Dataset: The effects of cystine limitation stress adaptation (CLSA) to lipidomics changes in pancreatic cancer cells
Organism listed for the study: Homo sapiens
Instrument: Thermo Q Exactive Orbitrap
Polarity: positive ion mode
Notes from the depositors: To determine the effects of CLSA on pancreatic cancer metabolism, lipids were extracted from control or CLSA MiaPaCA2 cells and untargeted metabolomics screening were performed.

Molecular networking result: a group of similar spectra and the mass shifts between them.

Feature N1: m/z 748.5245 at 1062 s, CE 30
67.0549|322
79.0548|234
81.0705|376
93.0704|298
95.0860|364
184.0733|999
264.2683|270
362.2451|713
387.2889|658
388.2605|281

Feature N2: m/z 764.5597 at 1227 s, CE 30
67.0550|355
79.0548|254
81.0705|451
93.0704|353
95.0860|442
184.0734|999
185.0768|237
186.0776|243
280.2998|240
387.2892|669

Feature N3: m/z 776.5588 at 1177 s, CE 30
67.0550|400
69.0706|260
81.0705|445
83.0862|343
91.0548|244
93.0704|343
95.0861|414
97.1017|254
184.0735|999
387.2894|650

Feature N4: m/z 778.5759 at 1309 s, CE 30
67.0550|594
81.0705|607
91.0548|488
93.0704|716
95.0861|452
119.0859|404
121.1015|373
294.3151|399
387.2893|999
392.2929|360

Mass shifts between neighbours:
N3 vs N2: delta m/z 11.9991, +C
N4 vs N2: delta m/z 14.0162, +CH2
N3 vs N1: delta m/z 28.0344, +C2H4

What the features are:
N2: [M+H]+ of PC O-36:6, C44H78NO7P (rule-based lipid annotation).
N3: Ion formula C45H79NO7P+; adduct and structure open. Likely class: Glycerophospholipids.
N4: Ion C45H81NO7P+, likely [M+H]+ of C45H80NO7P; structure open. Likely class: Glycerophospholipids.
N1: Formula only (level 4): ion C43H75NO7P+; adduct uncertain.
